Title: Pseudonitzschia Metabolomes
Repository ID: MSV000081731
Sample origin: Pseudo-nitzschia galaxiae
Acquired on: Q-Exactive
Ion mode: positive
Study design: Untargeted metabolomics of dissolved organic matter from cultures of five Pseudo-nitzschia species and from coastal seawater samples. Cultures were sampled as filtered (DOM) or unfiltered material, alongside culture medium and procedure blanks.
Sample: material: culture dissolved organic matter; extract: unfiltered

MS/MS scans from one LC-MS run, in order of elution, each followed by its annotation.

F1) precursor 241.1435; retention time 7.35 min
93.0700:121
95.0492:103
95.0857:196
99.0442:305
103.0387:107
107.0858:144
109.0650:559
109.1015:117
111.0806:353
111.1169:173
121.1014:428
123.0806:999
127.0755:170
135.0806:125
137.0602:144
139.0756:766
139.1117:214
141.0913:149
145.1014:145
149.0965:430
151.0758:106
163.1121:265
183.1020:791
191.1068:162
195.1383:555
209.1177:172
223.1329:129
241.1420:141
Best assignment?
Composition C13H21O4+; not identified further. Confidence 1.00.
Fragment ions: 241.1420 = C13H21O4+ (precursor) | 223.1329 = C13H19O3+ loss of H2O | 209.1177 = C12H17O3+ loss of CH4O | 195.1383 = C12H19O2+ loss of CH2O2 | 191.1068 = C12H15O2+ loss of CH6O2 | 183.1020 = C10H15O3+ loss of C3H6O | 163.1121 = C11H15O+ loss of C2H6O3 | 151.0758 = C9H11O2+ loss of C4H10O2 | 149.0965 = C10H13O+ loss of C3H8O3 | 145.1014 = C11H13+ loss of C2H8O4 | 141.0913 = C8H13O2+ | 139.1117 = C9H15O+ | 139.0756 = C8H11O2+ | 137.0602 = C8H9O2+ | 135.0806 = C9H11O+ | 127.0755 = C7H11O2+ | 123.0806 = C8H11O+ | 121.1014 = C9H13+ | 111.1169 = C8H15+ | 111.0806 = C7H11O+ | 109.1015 = C8H13+ | 109.0650 = C7H9O+ | 107.0858 = C8H11+ | 103.0387 = C4H7O3+ | 99.0442 = C5H7O2+ | 95.0857 = C7H11+ | 95.0492 = C6H7O+ | 93.0700 = C7H9+

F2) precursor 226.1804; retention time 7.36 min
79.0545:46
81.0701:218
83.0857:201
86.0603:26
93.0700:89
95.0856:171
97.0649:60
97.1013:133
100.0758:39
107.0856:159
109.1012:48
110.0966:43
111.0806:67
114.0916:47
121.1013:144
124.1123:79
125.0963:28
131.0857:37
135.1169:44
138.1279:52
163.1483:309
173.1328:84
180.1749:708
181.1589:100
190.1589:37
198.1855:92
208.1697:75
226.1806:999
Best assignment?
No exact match. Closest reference: Brassylic acid, O=C(O)CCCCCCCCCCCC(=O)O ([M+H-H2O]+ 227.1642), shifted by -0.9840 (+HN -O). That gives C13H24NO2+. Suggests O replaced by NH (such as acid to amide). The scaffold is a hypothesis.
Fragment ions: 226.1806 = C13H24NO2+ (precursor) | 208.1697 = C13H22NO+ loss of H2O | 190.1589 = C13H20N+ loss of 2 H2O | 181.1589 = C12H21O+ loss of CH3NO | 180.1749 = C12H22N+ loss of CH2O2 | 173.1328 = C13H17+ loss of 2 H2O + NH3 | 163.1483 = C12H19+ loss of CH5NO2 | 138.1279 = C9H16N+ loss of C4H8O2 | 135.1169 = C10H15+ loss of C3H9NO2 | 131.0857 = C10H11+ loss of C3H13NO2 | 125.0963 = C8H13O+ | 124.1123 = C8H14N+ | 121.1013 = C9H13+ | 114.0916 = C6H12NO+ | 111.0806 = C7H11O+ | 110.0966 = C7H12N+ | 109.1012 = C8H13+ | 107.0856 = C8H11+ | 100.0758 = C5H10NO+ | 97.1013 = C7H13+ | 97.0649 = C6H9O+ | 95.0856 = C7H11+ | 93.0700 = C7H9+ | 83.0857 = C6H11+ | 81.0701 = C6H9+ | 79.0545 = C6H7+

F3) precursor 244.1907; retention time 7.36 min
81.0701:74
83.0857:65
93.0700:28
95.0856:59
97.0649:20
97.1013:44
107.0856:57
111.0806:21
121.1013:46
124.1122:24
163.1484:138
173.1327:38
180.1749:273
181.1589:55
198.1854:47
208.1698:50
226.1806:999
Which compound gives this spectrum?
C13H26NO3+; most likely C13H25NO3 as [M+H]+. No structure assigned. Likely class: Fatty Acyls. Confidence 0.99.
Possible structures for C13H25NO3 [M+H]+ (probability): 13-amino-13-oxotridecanoic acid, NC(=O)CCCCCCCCCCCC(=O)O (in silico), p=0.21 | none of these, p=0.79
Fragment ions: 226.1806 = C13H24NO2+ loss of H2O | 208.1698 = C13H22NO+ loss of 2 H2O | 198.1854 = C12H24NO+ loss of CH2O2 | 181.1589 = C12H21O+ loss of CH5NO2 | 180.1749 = C12H22N+ loss of CH2O2 + H2O | 163.1484 = C12H19+ loss of CH7NO3 | 121.1013 = C9H13+ | 107.0856 = C8H11+ | 97.1013 = C7H13+ | 95.0856 = C7H11+ | 83.0857 = C6H11+ | 81.0701 = C6H9+

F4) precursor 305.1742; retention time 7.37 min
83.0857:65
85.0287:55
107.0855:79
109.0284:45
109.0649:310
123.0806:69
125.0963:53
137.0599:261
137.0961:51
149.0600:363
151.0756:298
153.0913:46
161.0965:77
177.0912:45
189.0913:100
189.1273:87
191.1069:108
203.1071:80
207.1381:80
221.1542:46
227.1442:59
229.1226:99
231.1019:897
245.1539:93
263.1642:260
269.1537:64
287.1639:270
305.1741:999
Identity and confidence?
Composition C18H25O4+; not identified further. Confidence 0.98.
Fragment ions: 305.1741 = C18H25O4+ (precursor) | 287.1639 = C18H23O3+ loss of H2O | 269.1537 = C18H21O2+ loss of 2 H2O | 263.1642 = C16H23O3+ loss of C2H2O | 245.1539 = C16H21O2+ loss of C2H4O2 | 231.1019 = C14H15O3+ loss of C4H10O | 229.1226 = C15H17O2+ loss of C3H8O2 | 227.1442 = C16H19O+ loss of C2H6O3 | 221.1542 = C14H21O2+ loss of C4H4O2 | 207.1381 = C13H19O2+ loss of C5H6O2 | 203.1071 = C13H15O2+ | 191.1069 = C12H15O2+ | 189.1273 = C13H17O+ | 189.0913 = C12H13O2+ | 177.0912 = C11H13O2+ | 161.0965 = C11H13O+ | 153.0913 = C9H13O2+ | 151.0756 = C9H11O2+ | 149.0600 = C9H9O2+ | 137.0961 = C9H13O+ | 137.0599 = C8H9O2+ | 125.0963 = C8H13O+ | 123.0806 = C8H11O+ | 109.0649 = C7H9O+ | 109.0284 = C6H5O2+ | 107.0855 = C8H11+ | 85.0287 = C4H5O2+ | 83.0857 = C6H11+

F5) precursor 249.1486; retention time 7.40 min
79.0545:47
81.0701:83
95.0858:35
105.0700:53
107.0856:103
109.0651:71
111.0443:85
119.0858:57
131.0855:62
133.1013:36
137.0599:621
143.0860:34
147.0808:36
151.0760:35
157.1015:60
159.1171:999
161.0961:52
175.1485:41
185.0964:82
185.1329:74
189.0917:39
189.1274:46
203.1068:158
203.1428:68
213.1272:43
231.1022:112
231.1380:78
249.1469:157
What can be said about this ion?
Composition C15H21O3+; not identified further. Confidence 1.00.
Fragment ions: 249.1469 = C15H21O3+ (precursor) | 231.1380 = C15H19O2+ loss of H2O | 213.1272 = C15H17O+ loss of 2 H2O | 203.1428 = C14H19O+ loss of CH2O2 | 203.1068 = C13H15O2+ loss of C2H6O | 189.1274 = C13H17O+ loss of C2H4O2 | 185.1329 = C14H17+ loss of CH2O2 + H2O | 185.0964 = C13H13O+ loss of C2H8O2 | 175.1485 = C13H19+ loss of C2H2O3 | 161.0961 = C11H13O+ loss of C4H8O2 | 159.1171 = C12H15+ loss of C3H6O3 | 157.1015 = C12H13+ loss of C3H8O3 | 137.0599 = C8H9O2+ | 131.0855 = C10H11+ | 119.0858 = C9H11+ | 111.0443 = C6H7O2+ | 109.0651 = C7H9O+ | 107.0856 = C8H11+ | 105.0700 = C8H9+ | 81.0701 = C6H9+ | 79.0545 = C6H7+

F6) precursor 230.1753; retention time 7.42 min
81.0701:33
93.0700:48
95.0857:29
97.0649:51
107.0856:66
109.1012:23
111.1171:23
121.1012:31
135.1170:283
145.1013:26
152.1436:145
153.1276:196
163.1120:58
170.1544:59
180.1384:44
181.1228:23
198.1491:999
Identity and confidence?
C12H24NO3+; most likely C12H23NO3 as [M+H]+. No structure assigned. Likely class: Fatty Acyls. Confidence 1.00.
Fragment ions: 198.1491 = C11H20NO2+ loss of CH4O | 180.1384 = C11H18NO+ loss of CH6O2 | 170.1544 = C10H20NO+ loss of C2H4O2 | 163.1120 = C11H15O+ loss of CH9NO2 | 153.1276 = C10H17O+ loss of C2H7NO2 | 152.1436 = C10H18N+ loss of C2H6O3 | 135.1170 = C10H15+ loss of C2H9NO3 | 107.0856 = C8H11+ | 97.0649 = C6H9O+ | 93.0700 = C7H9+

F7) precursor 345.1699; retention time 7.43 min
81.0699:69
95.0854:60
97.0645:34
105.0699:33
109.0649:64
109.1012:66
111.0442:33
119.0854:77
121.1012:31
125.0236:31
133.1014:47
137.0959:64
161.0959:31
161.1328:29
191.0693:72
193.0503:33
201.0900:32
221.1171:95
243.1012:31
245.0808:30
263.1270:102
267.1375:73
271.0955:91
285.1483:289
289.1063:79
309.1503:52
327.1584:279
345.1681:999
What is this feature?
Composition C20H25O5+; not identified further. Confidence 1.00.
Fragment ions: 345.1681 = C20H25O5+ (precursor) | 327.1584 = C20H23O4+ loss of H2O | 285.1483 = C18H21O3+ loss of C2H4O2 | 267.1375 = C18H19O2+ loss of C2H6O3 | 245.0808 = C14H13O4+ | 243.1012 = C15H15O3+ | 221.1171 = C13H17O3+ | 193.0503 = C10H9O4+ | 161.1328 = C12H17+ | 161.0959 = C11H13O+ | 137.0959 = C9H13O+ | 133.1014 = C10H13+ | 125.0236 = C6H5O3+ | 121.1012 = C9H13+ | 119.0854 = C9H11+ | 111.0442 = C6H7O2+ | 109.1012 = C8H13+ | 109.0649 = C7H9O+ | 105.0699 = C8H9+ | 97.0645 = C6H9O+ | 95.0854 = C7H11+ | 81.0699 = C6H9+

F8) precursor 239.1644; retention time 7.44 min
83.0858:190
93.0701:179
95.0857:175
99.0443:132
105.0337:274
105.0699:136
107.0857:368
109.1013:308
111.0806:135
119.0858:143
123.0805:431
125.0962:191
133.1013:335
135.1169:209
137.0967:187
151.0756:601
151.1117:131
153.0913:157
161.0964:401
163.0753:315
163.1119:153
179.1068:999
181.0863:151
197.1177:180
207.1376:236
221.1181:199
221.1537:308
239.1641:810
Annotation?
Composition C14H23O3+; not identified further. Confidence 0.99.
Fragment ions: 239.1641 = C14H23O3+ (precursor) | 221.1537 = C14H21O2+ loss of H2O | 207.1376 = C13H19O2+ loss of CH4O | 197.1177 = C11H17O3+ loss of C3H6 | 181.0863 = C10H13O3+ loss of C4H10 | 179.1068 = C11H15O2+ loss of C3H8O | 163.1119 = C11H15O+ loss of C3H8O2 | 161.0964 = C11H13O+ loss of C3H10O2 | 153.0913 = C9H13O2+ loss of C5H10O | 151.1117 = C10H15O+ loss of C4H8O2 | 151.0756 = C9H11O2+ loss of C5H12O | 137.0967 = C9H13O+ | 135.1169 = C10H15+ | 133.1013 = C10H13+ | 125.0962 = C8H13O+ | 123.0805 = C8H11O+ | 119.0858 = C9H11+ | 111.0806 = C7H11O+ | 109.1013 = C8H13+ | 107.0857 = C8H11+ | 105.0699 = C8H9+ | 105.0337 = C7H5O+ | 99.0443 = C5H7O2+ | 95.0857 = C7H11+ | 93.0701 = C7H9+ | 83.0858 = C6H11+

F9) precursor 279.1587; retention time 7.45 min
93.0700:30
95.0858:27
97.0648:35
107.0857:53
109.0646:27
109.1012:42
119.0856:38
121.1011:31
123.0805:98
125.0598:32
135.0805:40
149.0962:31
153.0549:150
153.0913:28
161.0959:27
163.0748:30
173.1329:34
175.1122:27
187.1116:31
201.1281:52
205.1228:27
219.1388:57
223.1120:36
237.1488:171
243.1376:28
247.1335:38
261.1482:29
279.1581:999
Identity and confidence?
Composition C16H23O4+; not identified further. Confidence 1.00.
Fragment ions: 279.1581 = C16H23O4+ (precursor) | 261.1482 = C16H21O3+ loss of H2O | 247.1335 = C15H19O3+ loss of CH4O | 243.1376 = C16H19O2+ loss of 2 H2O | 237.1488 = C14H21O3+ loss of C2H2O | 219.1388 = C14H19O2+ loss of C2H4O2 | 205.1228 = C13H17O2+ loss of C3H6O2 | 201.1281 = C14H17O+ loss of C2H6O3 | 187.1116 = C13H15O+ loss of C3H8O3 | 175.1122 = C12H15O+ | 173.1329 = C13H17+ | 163.0748 = C10H11O2+ | 161.0959 = C11H13O+ | 153.0913 = C9H13O2+ | 153.0549 = C8H9O3+ | 149.0962 = C10H13O+ | 135.0805 = C9H11O+ | 125.0598 = C7H9O2+ | 123.0805 = C8H11O+ | 121.1011 = C9H13+ | 119.0856 = C9H11+ | 109.1012 = C8H13+ | 109.0646 = C7H9O+ | 107.0857 = C8H11+ | 97.0648 = C6H9O+ | 95.0858 = C7H11+ | 93.0700 = C7H9+

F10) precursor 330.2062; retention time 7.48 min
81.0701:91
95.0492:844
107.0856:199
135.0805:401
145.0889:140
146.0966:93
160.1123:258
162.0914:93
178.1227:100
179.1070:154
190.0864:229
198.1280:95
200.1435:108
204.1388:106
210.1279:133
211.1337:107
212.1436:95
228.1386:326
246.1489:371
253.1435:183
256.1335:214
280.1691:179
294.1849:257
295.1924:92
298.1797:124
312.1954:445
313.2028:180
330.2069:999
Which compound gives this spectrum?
Composition C20H28NO3+; not identified further. Confidence 0.99.
Fragment ions: 330.2069 = C20H28NO3+ (precursor) | 312.1954 = C20H26NO2+ loss of H2O | 298.1797 = C19H24NO2+ loss of CH4O | 295.1924 = C20H25NO+• | 294.1849 = C20H24NO+ loss of 2 H2O | 280.1691 = C19H22NO+ loss of CH6O2 | 256.1335 = C16H18NO2+ loss of C4H10O | 246.1489 = C15H20NO2+ loss of C5H8O | 228.1386 = C15H18NO+ | 212.1436 = C15H18N+ | 211.1337 = C12H19O3+ | 210.1279 = C15H16N+ | 204.1388 = C13H18NO+ | 200.1435 = C14H18N+ | 198.1280 = C14H16N+ | 190.0864 = C11H12NO2+ | 179.1070 = C11H15O2+ | 178.1227 = C11H16NO+ | 162.0914 = C10H12NO+ | 160.1123 = C11H14N+ | 146.0966 = C10H12N+ | 145.0889 = C10H11N+• | 135.0805 = C9H11O+ | 107.0856 = C8H11+ | 95.0492 = C6H7O+ | 81.0701 = C6H9+

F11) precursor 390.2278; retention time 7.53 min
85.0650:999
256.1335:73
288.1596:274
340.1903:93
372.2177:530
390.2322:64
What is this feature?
Composition C22H32NO5+; not identified further. Confidence 1.00.
Fragment ions: 390.2322 = C22H32NO5+ (precursor) | 372.2177 = C22H30NO4+ loss of H2O | 340.1903 = C21H26NO3+ loss of CH6O2 | 288.1596 = C17H22NO3+ | 256.1335 = C16H18NO2+ | 85.0650 = C5H9O+

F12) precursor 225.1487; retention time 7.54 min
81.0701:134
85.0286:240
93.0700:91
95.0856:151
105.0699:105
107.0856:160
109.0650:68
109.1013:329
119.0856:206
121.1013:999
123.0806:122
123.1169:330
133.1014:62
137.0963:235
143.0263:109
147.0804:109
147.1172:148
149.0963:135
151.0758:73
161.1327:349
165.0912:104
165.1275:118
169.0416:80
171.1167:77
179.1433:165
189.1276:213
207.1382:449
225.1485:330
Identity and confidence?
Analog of Walleminone (C=C1CC(O)C(O)C(C)C(=O)CC2C1CC2(C)C); mass difference -28.0313, -C2H4. That gives C13H20O3 ([M+H]+). The scaffold is a hypothesis.
Fragment ions: 225.1485 = C13H21O3+ (precursor) | 207.1382 = C13H19O2+ loss of H2O | 189.1276 = C13H17O+ loss of 2 H2O | 179.1433 = C12H19O+ loss of CH2O2 | 165.1275 = C11H17O+ loss of C2H4O2 | 165.0912 = C10H13O2+ loss of C3H8O | 161.1327 = C12H17+ loss of CH2O2 + H2O | 151.0758 = C9H11O2+ loss of C4H10O | 149.0963 = C10H13O+ loss of C3H8O2 | 147.1172 = C11H15+ loss of C2H6O3 | 147.0804 = C10H11O+ loss of C3H10O2 | 137.0963 = C9H13O+ loss of C4H8O2 | 133.1014 = C10H13+ loss of C3H8O3 | 123.1169 = C9H15+ | 123.0806 = C8H11O+ | 121.1013 = C9H13+ | 119.0856 = C9H11+ | 109.1013 = C8H13+ | 109.0650 = C7H9O+ | 107.0856 = C8H11+ | 105.0699 = C8H9+ | 95.0856 = C7H11+ | 93.0700 = C7H9+ | 81.0701 = C6H9+

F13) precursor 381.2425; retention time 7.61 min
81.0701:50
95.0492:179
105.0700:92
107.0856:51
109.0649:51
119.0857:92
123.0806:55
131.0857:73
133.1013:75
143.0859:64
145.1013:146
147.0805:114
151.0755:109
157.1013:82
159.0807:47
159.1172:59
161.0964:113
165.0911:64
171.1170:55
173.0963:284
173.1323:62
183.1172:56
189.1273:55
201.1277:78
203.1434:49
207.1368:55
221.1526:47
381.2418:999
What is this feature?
Composition C25H33O3+; not identified further. Confidence 1.00.
Fragment ions: 381.2418 = C25H33O3+ (precursor) | 203.1434 = C14H19O+ | 201.1277 = C14H17O+ | 189.1273 = C13H17O+ | 183.1172 = C14H15+ | 173.1323 = C13H17+ | 173.0963 = C12H13O+ | 171.1170 = C13H15+ | 165.0911 = C10H13O2+ | 161.0964 = C11H13O+ | 159.1172 = C12H15+ | 159.0807 = C11H11O+ | 157.1013 = C12H13+ | 151.0755 = C9H11O2+ | 147.0805 = C10H11O+ | 145.1013 = C11H13+ | 143.0859 = C11H11+ | 133.1013 = C10H13+ | 131.0857 = C10H11+ | 123.0806 = C8H11O+ | 119.0857 = C9H11+ | 109.0649 = C7H9O+ | 107.0856 = C8H11+ | 105.0700 = C8H9+ | 95.0492 = C6H7O+ | 81.0701 = C6H9+

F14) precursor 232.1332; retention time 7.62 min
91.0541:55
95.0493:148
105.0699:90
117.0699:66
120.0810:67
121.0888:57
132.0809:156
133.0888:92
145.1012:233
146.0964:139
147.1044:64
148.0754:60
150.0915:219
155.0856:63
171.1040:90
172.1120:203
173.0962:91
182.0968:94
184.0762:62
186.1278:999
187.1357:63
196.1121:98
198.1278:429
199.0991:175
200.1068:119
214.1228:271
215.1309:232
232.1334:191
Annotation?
C14H18NO2+; most likely C14H17NO2 as [M+H]+. No structure assigned. Confidence 0.84.
Fragment ions: 232.1334 = C14H18NO2+ (precursor) | 215.1309 = C14H17NO+• | 214.1228 = C14H16NO+ loss of H2O | 200.1068 = C13H14NO+ loss of CH4O | 199.0991 = C13H13NO+• | 196.1121 = C14H14N+ loss of 2 H2O | 186.1278 = C13H16N+ loss of CH2O2 | 184.0762 = C12H10NO+ loss of C2H8O | 182.0968 = C13H12N+ loss of CH6O2 | 173.0962 = C12H13O+ loss of C2H5NO | 172.1120 = C12H14N+ loss of C2H4O2 | 155.0856 = C12H11+ loss of C2H7NO2 | 150.0915 = C9H12NO+ loss of C5H6O | 148.0754 = C9H10NO+ loss of C5H8O | 146.0964 = C10H12N+ loss of C4H6O2 | 145.1012 = C11H13+ loss of C3H5NO2 | 132.0809 = C9H10N+ | 120.0810 = C8H10N+ | 117.0699 = C9H9+ | 105.0699 = C8H9+ | 95.0493 = C6H7O+ | 91.0541 = C7H7+

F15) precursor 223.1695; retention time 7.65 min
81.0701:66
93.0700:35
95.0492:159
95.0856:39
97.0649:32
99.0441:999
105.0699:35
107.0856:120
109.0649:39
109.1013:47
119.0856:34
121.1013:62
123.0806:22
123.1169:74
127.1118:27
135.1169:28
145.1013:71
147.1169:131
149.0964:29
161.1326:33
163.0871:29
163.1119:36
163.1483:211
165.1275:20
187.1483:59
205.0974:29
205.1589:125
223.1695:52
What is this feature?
Composition C14H23O2+; not identified further. Confidence 1.00.
Fragment ions: 223.1695 = C14H23O2+ (precursor) | 205.1589 = C14H21O+ loss of H2O | 187.1483 = C14H19+ loss of 2 H2O | 163.1483 = C12H19+ loss of C2H4O2 | 147.1169 = C11H15+ loss of C3H8O2 | 145.1013 = C11H13+ loss of C3H10O2 | 123.1169 = C9H15+ | 121.1013 = C9H13+ | 109.1013 = C8H13+ | 107.0856 = C8H11+ | 99.0441 = C5H7O2+ | 95.0492 = C6H7O+ | 81.0701 = C6H9+

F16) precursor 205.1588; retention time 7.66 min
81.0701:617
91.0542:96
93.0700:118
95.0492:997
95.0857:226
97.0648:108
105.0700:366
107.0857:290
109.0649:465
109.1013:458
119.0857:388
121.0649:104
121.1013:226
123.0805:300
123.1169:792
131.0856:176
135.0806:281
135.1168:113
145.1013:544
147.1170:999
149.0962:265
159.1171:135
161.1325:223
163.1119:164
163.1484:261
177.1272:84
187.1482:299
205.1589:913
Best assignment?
Composition C14H21O+; not identified further. Confidence 1.00.
Fragment ions: 205.1589 = C14H21O+ (precursor) | 187.1482 = C14H19+ loss of H2O | 177.1272 = C12H17O+ loss of C2H4 | 163.1484 = C12H19+ loss of C2H2O | 163.1119 = C11H15O+ loss of C3H6 | 161.1325 = C12H17+ loss of C2H4O | 159.1171 = C12H15+ loss of C2H6O | 149.0962 = C10H13O+ loss of C4H8 | 147.1170 = C11H15+ loss of C3H6O | 145.1013 = C11H13+ loss of C3H8O | 135.1168 = C10H15+ loss of C4H6O | 135.0806 = C9H11O+ loss of C5H10 | 131.0856 = C10H11+ loss of C4H10O | 123.1169 = C9H15+ loss of C5H6O | 123.0805 = C8H11O+ loss of C6H10 | 121.1013 = C9H13+ loss of C5H8O | 121.0649 = C8H9O+ loss of C6H12 | 119.0857 = C9H11+ loss of C5H10O | 109.1013 = C8H13+ loss of C6H8O | 109.0649 = C7H9O+ loss of C7H12 | 107.0857 = C8H11+ loss of C6H10O | 105.0700 = C8H9+ | 97.0648 = C6H9O+ | 95.0857 = C7H11+ | 95.0492 = C6H7O+ | 93.0700 = C7H9+ | 91.0542 = C7H7+ | 81.0701 = C6H9+

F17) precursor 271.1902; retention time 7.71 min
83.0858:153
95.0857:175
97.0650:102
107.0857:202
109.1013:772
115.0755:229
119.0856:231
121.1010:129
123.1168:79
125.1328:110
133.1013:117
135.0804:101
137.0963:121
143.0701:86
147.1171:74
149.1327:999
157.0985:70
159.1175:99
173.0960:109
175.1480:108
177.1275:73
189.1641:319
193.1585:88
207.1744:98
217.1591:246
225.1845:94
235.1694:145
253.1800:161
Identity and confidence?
C15H27O4+; most likely C15H26O4 as [M+H]+. No structure assigned. Confidence 0.92.
Fragment ions: 253.1800 = C15H25O3+ loss of H2O | 235.1694 = C15H23O2+ loss of 2 H2O | 225.1845 = C14H25O2+ loss of CH2O2 | 217.1591 = C15H21O+ loss of 3 H2O | 207.1744 = C14H23O+ loss of CH2O2 + H2O | 193.1585 = C13H21O+ loss of C2H6O3 | 189.1641 = C14H21+ loss of CH6O4 | 177.1275 = C12H17O+ loss of C3H10O3 | 175.1480 = C13H19+ loss of C2H8O4 | 173.0960 = C12H13O+ loss of C3H14O3 | 159.1175 = C12H15+ | 149.1327 = C11H17+ | 147.1171 = C11H15+ | 143.0701 = C7H11O3+ | 137.0963 = C9H13O+ | 135.0804 = C9H11O+ | 133.1013 = C10H13+ | 125.1328 = C9H17+ | 123.1168 = C9H15+ | 121.1010 = C9H13+ | 119.0856 = C9H11+ | 115.0755 = C6H11O2+ | 109.1013 = C8H13+ | 107.0857 = C8H11+ | 97.0650 = C6H9O+ | 95.0857 = C7H11+ | 83.0858 = C6H11+

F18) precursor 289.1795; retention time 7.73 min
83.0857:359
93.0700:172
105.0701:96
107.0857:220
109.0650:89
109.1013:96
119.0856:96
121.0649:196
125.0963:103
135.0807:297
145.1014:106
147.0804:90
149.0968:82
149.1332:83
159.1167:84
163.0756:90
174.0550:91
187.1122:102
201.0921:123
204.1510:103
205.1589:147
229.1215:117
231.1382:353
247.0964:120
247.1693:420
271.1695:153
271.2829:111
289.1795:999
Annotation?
Composition C18H25O3+; not identified further. Confidence 1.00.
Fragment ions: 289.1795 = C18H25O3+ (precursor) | 271.1695 = C18H23O2+ loss of H2O | 247.1693 = C16H23O2+ loss of C2H2O | 231.1382 = C15H19O2+ loss of C3H6O | 205.1589 = C14H21O+ loss of C4H4O2 | 204.1510 = C14H20O+• | 201.0921 = C13H13O2+ loss of C5H12O | 187.1122 = C13H15O+ | 163.0756 = C10H11O2+ | 159.1167 = C12H15+ | 149.1332 = C11H17+ | 149.0968 = C10H13O+ | 147.0804 = C10H11O+ | 145.1014 = C11H13+ | 135.0807 = C9H11O+ | 125.0963 = C8H13O+ | 121.0649 = C8H9O+ | 119.0856 = C9H11+ | 109.1013 = C8H13+ | 109.0650 = C7H9O+ | 107.0857 = C8H11+ | 105.0701 = C8H9+ | 93.0700 = C7H9+ | 83.0857 = C6H11+

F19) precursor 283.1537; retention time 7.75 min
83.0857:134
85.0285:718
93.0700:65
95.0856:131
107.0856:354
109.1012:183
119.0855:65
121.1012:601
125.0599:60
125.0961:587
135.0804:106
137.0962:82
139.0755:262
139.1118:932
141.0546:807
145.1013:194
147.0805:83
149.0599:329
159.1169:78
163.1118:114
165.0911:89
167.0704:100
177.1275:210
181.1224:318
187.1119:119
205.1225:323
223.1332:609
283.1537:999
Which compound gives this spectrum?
Composition C15H23O5+; not identified further. Confidence 1.00.
Fragment ions: 283.1537 = C15H23O5+ (precursor) | 223.1332 = C13H19O3+ loss of C2H4O2 | 205.1225 = C13H17O2+ loss of C2H6O3 | 187.1119 = C13H15O+ loss of C2H8O4 | 181.1224 = C11H17O2+ | 177.1275 = C12H17O+ | 167.0704 = C9H11O3+ | 165.0911 = C10H13O2+ | 163.1118 = C11H15O+ | 159.1169 = C12H15+ | 149.0599 = C9H9O2+ | 147.0805 = C10H11O+ | 145.1013 = C11H13+ | 141.0546 = C7H9O3+ | 139.1118 = C9H15O+ | 139.0755 = C8H11O2+ | 137.0962 = C9H13O+ | 135.0804 = C9H11O+ | 125.0961 = C8H13O+ | 125.0599 = C7H9O2+ | 121.1012 = C9H13+ | 119.0855 = C9H11+ | 109.1012 = C8H13+ | 107.0856 = C8H11+ | 95.0856 = C7H11+ | 93.0700 = C7H9+ | 85.0285 = C4H5O2+ | 83.0857 = C6H11+

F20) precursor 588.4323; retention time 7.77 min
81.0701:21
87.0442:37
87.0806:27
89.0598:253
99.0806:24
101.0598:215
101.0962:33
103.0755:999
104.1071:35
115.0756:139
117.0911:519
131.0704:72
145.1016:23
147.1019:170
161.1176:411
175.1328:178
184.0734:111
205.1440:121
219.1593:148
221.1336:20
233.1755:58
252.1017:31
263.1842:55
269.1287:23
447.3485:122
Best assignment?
C28H62NO11+; most likely C28H58O11 as [M+NH4]+. No structure assigned. Likely class: Organooxygen compounds. Confidence 0.95.
Fragment ions: 233.1755 = C12H25O4+ | 219.1593 = C11H23O4+ | 205.1440 = C10H21O4+ | 184.0734 = C9H12O4+• | 175.1328 = C9H19O3+ | 161.1176 = C8H17O3+ | 147.1019 = C7H15O3+ | 131.0704 = C6H11O3+ | 117.0911 = C6H13O2+ | 115.0756 = C6H11O2+ | 103.0755 = C5H11O2+ | 101.0598 = C5H9O2+ | 89.0598 = C4H9O2+

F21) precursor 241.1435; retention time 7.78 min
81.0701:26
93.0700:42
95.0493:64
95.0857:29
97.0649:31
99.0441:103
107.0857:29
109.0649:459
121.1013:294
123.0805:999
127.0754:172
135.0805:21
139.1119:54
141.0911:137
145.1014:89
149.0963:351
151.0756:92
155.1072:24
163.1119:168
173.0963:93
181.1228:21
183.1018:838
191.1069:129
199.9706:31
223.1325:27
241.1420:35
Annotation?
Composition C13H21O4+; not identified further. Confidence 1.00.
Fragment ions: 241.1420 = C13H21O4+ (precursor) | 191.1069 = C12H15O2+ loss of CH6O2 | 183.1018 = C10H15O3+ loss of C3H6O | 173.0963 = C12H13O+ loss of CH8O3 | 163.1119 = C11H15O+ loss of C2H6O3 | 151.0756 = C9H11O2+ loss of C4H10O2 | 149.0963 = C10H13O+ loss of C3H8O3 | 145.1014 = C11H13+ loss of C2H8O4 | 141.0911 = C8H13O2+ | 139.1119 = C9H15O+ | 127.0754 = C7H11O2+ | 123.0805 = C8H11O+ | 121.1013 = C9H13+ | 109.0649 = C7H9O+ | 99.0441 = C5H7O2+ | 95.0493 = C6H7O+ | 93.0700 = C7H9+

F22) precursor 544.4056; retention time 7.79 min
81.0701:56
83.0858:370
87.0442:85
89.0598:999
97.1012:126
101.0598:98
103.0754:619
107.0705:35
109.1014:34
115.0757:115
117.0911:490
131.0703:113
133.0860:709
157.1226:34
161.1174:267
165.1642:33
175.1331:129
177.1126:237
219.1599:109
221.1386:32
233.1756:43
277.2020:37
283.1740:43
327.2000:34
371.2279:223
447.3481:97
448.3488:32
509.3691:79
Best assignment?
C26H58NO10+; most likely C26H54O10 as [M+NH4]+. No structure assigned. Likely class: Organooxygen compounds. Confidence 0.98.
Possible structures for C26H54O10 [M+NH4]+ (probability): OCCCCCCCCCCOCCOCCOCCOCCOCCOCCOCCOCCO (in silico), p=0.10 | CCCCCCCCC(O)COCCOCCOCCOCCOCCOCCOCCOCCO, p=0.04 | none of these, p=0.86
Fragment ions: 509.3691 = C26H53O9+ loss of H2O + NH3 | 371.2279 = C16H35O9+ | 233.1756 = C12H25O4+ | 219.1599 = C11H23O4+ | 177.1126 = C8H17O4+ | 175.1331 = C9H19O3+ | 161.1174 = C8H17O3+ | 133.0860 = C6H13O3+ | 131.0703 = C6H11O3+ | 117.0911 = C6H13O2+ | 115.0757 = C6H11O2+ | 103.0754 = C5H11O2+ | 101.0598 = C5H9O2+ | 97.1012 = C7H13+ | 89.0598 = C4H9O2+ | 87.0442 = C4H7O2+ | 83.0858 = C6H11+ | 81.0701 = C6H9+
